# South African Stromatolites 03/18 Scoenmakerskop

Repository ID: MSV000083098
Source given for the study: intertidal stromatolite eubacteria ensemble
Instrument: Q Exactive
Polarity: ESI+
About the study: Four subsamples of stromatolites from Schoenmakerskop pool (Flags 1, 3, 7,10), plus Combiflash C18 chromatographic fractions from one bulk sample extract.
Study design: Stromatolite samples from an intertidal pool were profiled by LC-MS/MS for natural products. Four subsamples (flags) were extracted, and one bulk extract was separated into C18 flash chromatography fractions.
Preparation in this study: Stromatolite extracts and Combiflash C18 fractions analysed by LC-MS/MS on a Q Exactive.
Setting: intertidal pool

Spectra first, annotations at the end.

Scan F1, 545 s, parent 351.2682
m/z = 81.070 i = 42 ion = C6H9+, m/z = 93.070 i = 55 ion = C7H9+, m/z = 95.086 i = 79 ion = C7H11+, m/z = 105.070 i = 72 ion = C8H9+, m/z = 107.086 i = 65 ion = C8H11+, m/z = 109.101 i = 70 ion = C8H13+
m/z = 119.086 i = 100 ion = C9H11+, m/z = 121.101 i = 58 ion = C9H13+, m/z = 123.117 i = 28 ion = C9H15+, m/z = 131.086 i = 51 ion = C10H11+, m/z = 133.101 i = 53 ion = C10H13+, m/z = 143.086 i = 40 ion = C11H11+
m/z = 145.101 i = 66 ion = C11H13+, m/z = 147.117 i = 43 ion = C11H15+, m/z = 157.101 i = 55 ion = C12H13+, m/z = 159.117 i = 35 ion = C12H15+, m/z = 161.096 i = 80 ion = C11H13O+, m/z = 171.116 i = 28 ion = C13H15+
Scan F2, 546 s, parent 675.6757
m/z = 81.070 i = 12 ion = C6H9+, m/z = 83.086 i = 23 ion = C6H11+, m/z = 95.085 i = 17 ion = C7H11+, m/z = 97.065 i = 5 ion = C6H9O+, m/z = 97.101 i = 25 ion = C7H13+, m/z = 100.076 i = 6 ion = C5H10NO+
m/z = 107.085 i = 7 ion = C8H11+, m/z = 109.101 i = 11 ion = C8H13+, m/z = 111.117 i = 10 ion = C8H15+, m/z = 114.091 i = 7 ion = C6H12NO+, m/z = 121.101 i = 11 ion = C9H13+, m/z = 123.117 i = 7 ion = C9H15+
m/z = 128.107 i = 5 ion = C7H14NO+, m/z = 135.117 i = 13 ion = C10H15+, m/z = 149.133 i = 8 ion = C11H17+, m/z = 303.304 i = 18 ion = C22H39+, m/z = 321.315 i = 25 ion = C22H41O+, m/z = 338.342 i = 100 ion = C22H44NO+
Scan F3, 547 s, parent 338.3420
m/z = 81.070 i = 32 ion = C6H9+, m/z = 83.086 i = 52 ion = C6H11+, m/z = 85.101 i = 13 ion = C6H13+, m/z = 95.086 i = 33 ion = C7H11+, m/z = 97.065 i = 14 ion = C6H9O+, m/z = 97.101 i = 50 ion = C7H13+
m/z = 100.076 i = 16 ion = C5H10NO+, m/z = 107.086 i = 13 ion = C8H11+, m/z = 109.101 i = 25 ion = C8H13+, m/z = 111.080 i = 15 ion = C7H11O+, m/z = 111.117 i = 24 ion = C8H15+, m/z = 114.091 i = 19 ion = C6H12NO+
m/z = 121.101 i = 23 ion = C9H13+, m/z = 135.117 i = 26 ion = C10H15+, m/z = 149.133 i = 17 ion = C11H17+, m/z = 303.305 i = 32 ion = C22H39+ (H2O + NH3 lost), m/z = 321.315 i = 40 ion = C22H41O+ (NH3 lost), m/z = 338.342 i = 100 ion = C22H44NO+ precursor
Scan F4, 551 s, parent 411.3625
m/z = 81.070 i = 15 ion = C6H9+, m/z = 83.086 i = 15 ion = C6H11+, m/z = 95.086 i = 21 ion = C7H11+, m/z = 97.101 i = 14 ion = C7H13+, m/z = 145.101 i = 16 ion = C11H13+, m/z = 157.101 i = 27 ion = C12H13+
m/z = 159.117 i = 22 ion = C12H15+, m/z = 183.117 i = 16 ion = C14H15+, m/z = 185.133 i = 22 ion = C14H17+, m/z = 197.133 i = 31 ion = C15H17+, m/z = 199.149 i = 45 ion = C15H19+, m/z = 211.148 i = 42 ion = C16H19+
m/z = 213.164 i = 28 ion = C16H21+, m/z = 225.163 i = 26 ion = C17H21+, m/z = 239.180 i = 27 ion = C18H23+, m/z = 253.196 i = 23 ion = C19H25+, m/z = 393.352 i = 100 ion = C29H45+ (H2O lost), m/z = 411.363 i = 84 ion = C29H47O+ precursor
Scan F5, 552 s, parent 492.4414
m/z = 79.055 i = 5 ion = C6H7+, m/z = 81.070 i = 9 ion = C6H9+, m/z = 82.065 i = 3 ion = C5H8N+, m/z = 83.086 i = 3 ion = C6H11+, m/z = 91.054 i = 3 ion = C7H7+, m/z = 93.070 i = 5 ion = C7H9+
m/z = 95.085 i = 8 ion = C7H11+, m/z = 107.086 i = 4 ion = C8H11+, m/z = 119.085 i = 3 ion = C9H11+, m/z = 121.101 i = 3 ion = C9H13+, m/z = 145.101 i = 3 ion = C11H13+, m/z = 280.298 i = 3
m/z = 292.300 i = 5 ion = C20H38N+, m/z = 430.444 i = 3, m/z = 446.435 i = 5 ion = C30H56NO+ (CH2O2 lost), m/z = 451.355 i = 37, m/z = 474.430 i = 58 ion = C31H56NO2+ (H2O lost), m/z = 492.442 i = 100 ion = C31H58NO3+ precursor

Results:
F1 (351.2682): Ion formula C25H35O+; adduct and structure open. Likely class: Prenol lipids.
F2 (675.6757): Ion formula C44H87N2O2+; adduct and structure open. Likely class: Fatty Acyls.
F3 (338.3420): Ion formula C22H44NO+; adduct and structure open. Likely class: Fatty Acyls. Possibly formed in the source.
F4 (411.3625): Ion formula C29H47O+; adduct and structure open. Likely class: Steroids and steroid derivatives.
F5 (492.4414): Ion formula C31H58NO3+; adduct and structure open.
